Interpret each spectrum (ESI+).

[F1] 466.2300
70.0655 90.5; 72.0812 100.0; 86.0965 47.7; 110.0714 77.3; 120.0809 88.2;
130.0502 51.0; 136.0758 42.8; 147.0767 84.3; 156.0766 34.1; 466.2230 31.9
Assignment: Composition C21H32N5O7+; not identified further. Another ion of the same compound would help confirm this. Elutes at 0.8 min.
Peak assignments: m/z 70.0655 C4H8N+; m/z 72.0812 C4H10N+; m/z 86.0965 C5H12N+; m/z 110.0714 C5H8N3+; m/z 120.0809 C8H10N+; m/z 130.0502 C5H8NO3+; m/z 136.0758 C8H10NO+; m/z 147.0767 C5H11N2O3+; m/z 156.0766 C6H10N3O2+

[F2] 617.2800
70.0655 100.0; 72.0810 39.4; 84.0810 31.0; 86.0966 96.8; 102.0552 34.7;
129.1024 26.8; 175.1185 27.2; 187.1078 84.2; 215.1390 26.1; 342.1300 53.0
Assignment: C25H41N6O12+; most likely C25H40N6O12 as [M+H]+. No structure assigned. Class: Polypeptides. Elutes at 0.8 min.
Chance of each structure for C25H40N6O12 [M+H]+: CC(=O)NC(CO)C(=O)NC(CCC(=O)O)C(=O)NC(C(=O)NC(C)C(=O)N1CCCC1C(=O)NC(C)C(=O)O)C(C)O (in silico) (12%); something else (88%)
Peak assignments: m/z 70.0655 C4H8N+; m/z 72.0810 C4H10N+; m/z 84.0810 C5H10N+; m/z 86.0966 C5H12N+; m/z 102.0552 C4H8NO2+; m/z 175.1185 C6H15N4O2+; m/z 187.1078 C8H15N2O3+; m/z 215.1390 C10H19N2O3+; m/z 342.1300 C14H20N3O7+

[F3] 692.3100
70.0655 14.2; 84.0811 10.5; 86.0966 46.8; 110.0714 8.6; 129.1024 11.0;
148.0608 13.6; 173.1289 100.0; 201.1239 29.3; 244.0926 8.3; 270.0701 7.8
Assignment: C27H46N7O14+; most likely C27H45N7O14 as [M+H]+. No structure assigned. Class: Polypeptides. Elutes at 1.0 min.
Peak assignments: m/z 70.0655 C4H8N+; m/z 84.0811 C5H10N+; m/z 86.0966 C5H12N+; m/z 110.0714 C5H8N3+; m/z 148.0608 C5H10NO4+; m/z 173.1289 C8H17N2O2+; m/z 201.1239 C9H17N2O3+; m/z 244.0926 C9H14N3O5+

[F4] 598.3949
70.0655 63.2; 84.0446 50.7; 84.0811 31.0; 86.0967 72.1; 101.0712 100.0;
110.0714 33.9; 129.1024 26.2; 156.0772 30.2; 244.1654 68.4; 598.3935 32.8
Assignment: C28H52N7O7+; most likely C28H51N7O7 as [M+H]+. No structure assigned. Elutes at 1.0 min.
Peak assignments: m/z 70.0655 C4H8N+; m/z 84.0446 C4H6NO+; m/z 84.0811 C5H10N+; m/z 86.0967 C5H12N+; m/z 101.0712 C4H9N2O+; m/z 110.0714 C5H8N3+; m/z 156.0772 C6H10N3O2+; m/z 244.1654 C11H22N3O3+; m/z 598.3935 precursor

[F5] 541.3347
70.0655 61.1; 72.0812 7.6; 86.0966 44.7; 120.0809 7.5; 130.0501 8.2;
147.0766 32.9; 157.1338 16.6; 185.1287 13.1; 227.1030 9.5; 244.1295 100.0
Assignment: C25H45N6O7+; most likely C25H44N6O7 as [M+H]+. No structure assigned. Elutes at 2.6 min.
Peak assignments: m/z 70.0655 C4H8N+; m/z 72.0812 C4H10N+; m/z 86.0966 C5H12N+; m/z 120.0809 C8H10N+; m/z 130.0501 C5H8NO3+; m/z 147.0766 C5H11N2O3+; m/z 157.1338 C8H17N2O+; m/z 185.1287 C9H17N2O2+; m/z 227.1030 C10H15N2O4+; m/z 244.1295 C10H18N3O4+

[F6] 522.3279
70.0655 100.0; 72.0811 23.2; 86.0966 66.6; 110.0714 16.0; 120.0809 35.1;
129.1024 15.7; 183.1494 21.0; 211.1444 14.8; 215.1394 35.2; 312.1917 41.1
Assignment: C26H44N5O6+; most likely C26H43N5O6 as [M+H]+. No structure assigned. Class: Polypeptides. Elutes at 2.7 min.
Peak assignments: m/z 70.0655 C4H8N+; m/z 72.0811 C4H10N+; m/z 86.0966 C5H12N+; m/z 110.0714 C5H8N3+; m/z 120.0809 C8H10N+; m/z 183.1494 C10H19N2O+; m/z 211.1444 C11H19N2O2+; m/z 215.1394 C10H19N2O3+; m/z 312.1917 C15H26N3O4+

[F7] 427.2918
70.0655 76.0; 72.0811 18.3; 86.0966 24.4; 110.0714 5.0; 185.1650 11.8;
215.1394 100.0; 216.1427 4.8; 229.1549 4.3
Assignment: C21H39N4O5+; most likely C21H38N4O5 as [M+H]+. No structure assigned. Class: Polypeptides. Elutes at 2.7 min.
Chance of each structure for C21H38N4O5 [M+H]+: CC(C)CC(NC(=O)C(N)C(C)C)C(=O)N1CCCC1C(=O)NC(C(=O)O)C(C)C (15%); CCC(C)C(NC(=O)C(N)C(C)C)C(=O)N1CCCC1C(=O)NC(C(=O)O)C(C)C (in silico) (7%); something else (78%)
Peak assignments: m/z 70.0655 C4H8N+; m/z 72.0811 C4H10N+; m/z 86.0966 C5H12N+; m/z 110.0714 C5H8N3+; m/z 185.1650 C10H21N2O+; m/z 215.1394 C10H19N2O3+; m/z 229.1549 C11H21N2O3+

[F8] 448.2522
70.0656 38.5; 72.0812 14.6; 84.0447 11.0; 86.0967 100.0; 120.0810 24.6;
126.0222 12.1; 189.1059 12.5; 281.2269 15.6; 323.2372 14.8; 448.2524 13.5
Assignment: Composition C25H38NO4S+; not identified further. Another ion of the same compound would help confirm this. Elutes at 3.4 min.
Peak assignments: m/z 70.0656 C4H8N+; m/z 72.0812 C4H10N+; m/z 84.0447 C4H6NO+; m/z 86.0967 C5H12N+; m/z 120.0810 C8H10N+; m/z 126.0222 C2H8NO3S+; m/z 281.2269 C21H29+; m/z 323.2372 C23H31O+; m/z 448.2524 precursor

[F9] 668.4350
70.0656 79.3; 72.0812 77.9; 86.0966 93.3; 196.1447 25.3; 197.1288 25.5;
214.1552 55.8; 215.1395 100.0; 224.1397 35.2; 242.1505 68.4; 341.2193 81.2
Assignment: C32H58N7O8+; most likely C32H57N7O8 as [M+H]+. No structure assigned. Elutes at 3.6 min.
Peak assignments: m/z 70.0656 C4H8N+; m/z 72.0812 C4H10N+; m/z 86.0966 C5H12N+; m/z 196.1447 C10H18N3O+; m/z 197.1288 C10H17N2O2+; m/z 214.1552 C10H20N3O2+; m/z 215.1395 C10H19N2O3+; m/z 224.1397 C11H18N3O2+; m/z 242.1505 C11H20N3O3+; m/z 341.2193 C16H29N4O4+

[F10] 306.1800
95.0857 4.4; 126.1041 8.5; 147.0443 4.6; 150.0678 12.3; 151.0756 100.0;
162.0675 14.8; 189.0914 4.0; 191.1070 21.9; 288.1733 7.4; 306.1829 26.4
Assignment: No confident match or formula. Elutes at 4.3 min.

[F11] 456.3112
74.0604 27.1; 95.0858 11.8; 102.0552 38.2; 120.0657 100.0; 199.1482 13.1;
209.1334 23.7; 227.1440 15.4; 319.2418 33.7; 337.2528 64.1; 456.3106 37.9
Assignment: Level 3: related to the [M+H-2H2O]+ ion of Thr-UDCA, CC(O)C(NC(=O)CCC(C)C1CCC2C3C(O)CC4CC(O)CCC4(C)C3CCC12C)C(=O)O, with -H2 (-2.0157 Da). Ion formula C28H42NO4+. The formula is firmer than the structure. Elutes at 4.4 min.
Peak assignments: m/z 95.0858 C7H11+; m/z 102.0552 C4H8NO2+; m/z 120.0657 C4H10NO3+; m/z 199.1482 C15H19+; m/z 209.1334 C16H17+; m/z 227.1440 C16H19O+; m/z 319.2418 C24H31+; m/z 337.2528 C24H33O+; m/z 456.3106 precursor

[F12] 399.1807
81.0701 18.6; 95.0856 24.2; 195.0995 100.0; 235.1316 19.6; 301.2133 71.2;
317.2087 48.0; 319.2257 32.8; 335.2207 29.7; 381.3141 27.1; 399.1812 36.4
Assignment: C18H32NaO6S+; most likely C18H32O6S as [M+Na]+. No structure assigned. Elutes at 4.6 min.
Peak assignments: m/z 81.0701 C6H9+; m/z 95.0856 C7H11+; m/z 195.0995 C9H16NaO3+; m/z 235.1316 C12H20NaO3+; m/z 301.2133 C18H30NaO2+ loss of H2O4S; m/z 317.2087 C18H30NaO3+ loss of H2O3S; m/z 319.2257 C18H32NaO3+ loss of SO3; m/z 335.2207 C18H32NaO4+ loss of O2S; m/z 399.1812 precursor

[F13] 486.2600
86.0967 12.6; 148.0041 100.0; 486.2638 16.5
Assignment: No confident match or formula. Elutes at 4.6 min.

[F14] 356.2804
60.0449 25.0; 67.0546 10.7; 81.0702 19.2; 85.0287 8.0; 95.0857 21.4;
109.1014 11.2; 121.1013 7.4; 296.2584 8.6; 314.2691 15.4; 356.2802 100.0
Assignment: Composition C20H38NO4+; not identified further. Elutes at 5.3 min.
Peak assignments: m/z 60.0449 C2H6NO+; m/z 67.0546 C5H7+; m/z 81.0702 C6H9+; m/z 85.0287 C4H5O2+; m/z 95.0857 C7H11+; m/z 109.1014 C8H13+; m/z 121.1013 C9H13+; m/z 296.2584 C18H34NO2+ loss of C2H4O2; m/z 314.2691 C18H36NO3+ loss of C2H2O; m/z 356.2802 precursor

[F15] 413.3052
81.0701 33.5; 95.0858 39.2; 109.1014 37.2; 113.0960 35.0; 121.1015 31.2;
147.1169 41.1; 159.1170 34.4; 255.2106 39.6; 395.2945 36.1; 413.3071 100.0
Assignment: Level 3: related to the [M+H-2H2O]+ ion of a known compound, CC(C=CC(=O)O)C1CCC2C3C(O)CC4CC(O)CCC4(C)C3CCC12C, with +C3H6O (+58.0419 Da). Ion formula C27H41O3+. The formula is firmer than the structure. Elutes at 5.3 min.
Peak assignments: m/z 95.0858 C7H11+; m/z 109.1014 C8H13+; m/z 121.1015 C9H13+; m/z 147.1169 C11H15+; m/z 159.1170 C12H15+; m/z 255.2106 C19H27+; m/z 395.2945 C27H39O2+ loss of H2O; m/z 413.3071 precursor

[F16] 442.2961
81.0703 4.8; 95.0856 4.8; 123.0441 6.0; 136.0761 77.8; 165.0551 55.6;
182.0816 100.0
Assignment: C27H39NO4, [M+H]+: FA 18:3 amide of tyrosine or an isomer (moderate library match). Elutes at 6.8 min.
Peak assignments: m/z 81.0703 C6H9+; m/z 95.0856 C7H11+; m/z 123.0441 C7H7O2+; m/z 136.0761 C8H10NO+; m/z 165.0551 C9H9O3+; m/z 182.0816 C9H12NO3+

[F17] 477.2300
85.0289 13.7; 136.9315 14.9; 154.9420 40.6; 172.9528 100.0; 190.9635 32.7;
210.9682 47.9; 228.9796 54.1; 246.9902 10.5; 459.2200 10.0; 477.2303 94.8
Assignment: Unknown. Elutes at 6.8 min.

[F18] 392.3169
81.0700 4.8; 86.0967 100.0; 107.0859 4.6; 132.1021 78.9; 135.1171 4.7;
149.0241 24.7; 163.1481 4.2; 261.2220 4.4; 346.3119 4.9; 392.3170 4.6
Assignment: C24H42NO3+; most likely C24H41NO3 as [M+H]+. No structure assigned. Elutes at 7.5 min.
Peak assignments: m/z 81.0700 C6H9+; m/z 86.0967 C5H12N+; m/z 107.0859 C8H11+; m/z 132.1021 C6H14NO2+; m/z 135.1171 C10H15+; m/z 149.0241 C8H5O3+; m/z 163.1481 C12H19+; m/z 261.2220 C18H29O+; m/z 346.3119 C23H40NO+ loss of CH2O2; m/z 392.3170 precursor

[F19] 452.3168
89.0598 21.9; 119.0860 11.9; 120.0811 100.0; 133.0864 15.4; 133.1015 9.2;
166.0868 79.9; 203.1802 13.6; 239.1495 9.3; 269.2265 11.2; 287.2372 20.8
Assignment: C29H42NO3+; most likely C29H41NO3 as [M+H]+. No structure assigned. Elutes at 7.9 min.
Peak assignments: m/z 119.0860 C9H11+; m/z 120.0811 C8H10N+; m/z 133.1015 C10H13+; m/z 166.0868 C9H12NO2+; m/z 203.1802 C15H23+; m/z 269.2265 C20H29+; m/z 287.2372 C20H31O+

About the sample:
Organism: Mus musculus
Acquired on: Q Exactive
Run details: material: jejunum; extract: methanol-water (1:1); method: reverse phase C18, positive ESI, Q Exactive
Title: ABX 3D Mouse Plates 1-16
Keywords: 3DMouse
Accession: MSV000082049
